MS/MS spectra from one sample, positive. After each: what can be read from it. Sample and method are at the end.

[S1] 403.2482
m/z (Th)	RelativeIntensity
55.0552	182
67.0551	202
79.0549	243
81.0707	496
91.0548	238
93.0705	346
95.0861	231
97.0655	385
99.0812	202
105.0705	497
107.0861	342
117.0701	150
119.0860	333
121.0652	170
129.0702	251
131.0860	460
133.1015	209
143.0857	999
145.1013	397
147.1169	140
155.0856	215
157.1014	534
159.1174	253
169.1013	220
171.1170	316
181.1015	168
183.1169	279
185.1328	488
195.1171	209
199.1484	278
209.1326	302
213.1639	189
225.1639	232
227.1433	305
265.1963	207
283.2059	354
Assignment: Ion formula C24H35O5+; adduct and structure open. Energy setting: 27.5.
Fragment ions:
  55.0552 C4H7+
  67.0551 C5H7+
  79.0549 C6H7+
  81.0707 C6H9+
  91.0548 C7H7+
  93.0705 C7H9+
  95.0861 C7H11+
  97.0655 C6H9O+
  99.0812 C6H11O+
  105.0705 C8H9+
  107.0861 C8H11+
  117.0701 C9H9+
  119.0860 C9H11+
  121.0652 C8H9O+
  129.0702 C10H9+
  131.0860 C10H11+
  133.1015 C10H13+
  143.0857 C11H11+
  145.1013 C11H13+
  147.1169 C11H15+
  155.0856 C12H11+
  157.1014 C12H13+
  159.1174 C12H15+
  169.1013 C13H13+
  171.1170 C13H15+
  181.1015 C14H13+
  183.1169 C14H15+
  185.1328 C14H17+
  195.1171 C15H15+
  199.1484 C15H19+
  209.1326 C16H17+
  213.1639 C16H21+
  225.1639 C17H21+
  227.1433 C16H19O+
  265.1963 C20H25+
  283.2059 C20H27O+

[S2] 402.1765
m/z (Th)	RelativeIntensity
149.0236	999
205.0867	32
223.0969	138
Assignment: C18H28NO9+; most likely C18H24O9 as [M+NH4]+. No structure assigned. Class: Organooxygen compounds. Energy setting: 27.5.
Structure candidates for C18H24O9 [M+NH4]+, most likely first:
  CCCCOC(=O)c1ccccc1C(=O)OC1OC(CO)C(O)C(O)C1O (in silico), p=20%
  CCCCC1(O)OC(=O)c2cccc(OC3OC(CO)C(O)C(O)C3O)c21, p=5%
  not listed, p=75%
Fragment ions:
  149.0236 C8H5O3+
  223.0969 C12H15O4+

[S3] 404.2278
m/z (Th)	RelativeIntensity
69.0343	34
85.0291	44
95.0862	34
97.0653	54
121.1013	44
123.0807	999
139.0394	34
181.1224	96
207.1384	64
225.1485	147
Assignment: C19H34NO8+; most likely C19H30O8 as [M+NH4]+. No structure assigned. Energy setting: 27.5.
Structure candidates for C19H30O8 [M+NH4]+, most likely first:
  CC1=CC(=O)CC(C)(C)C1C1OC1C(C)OC1OC(CO)C(O)C(O)C1O (in silico), p=7%
  CC(=O)CCC1=C(C)C(=O)C(OC2OC(CO)C(O)C(O)C2O)CC1(C)C, p=6%
  not listed, p=87%
Fragment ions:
  85.0291 C4H5O2+
  97.0653 C6H9O+
  121.1013 C9H13+
  123.0807 C8H11O+
  181.1224 C11H17O2+
  207.1384 C13H19O2+
  225.1485 C13H21O3+

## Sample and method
Source given for the study: Biancaea decapetala
MS platform: Q Exactive
Study: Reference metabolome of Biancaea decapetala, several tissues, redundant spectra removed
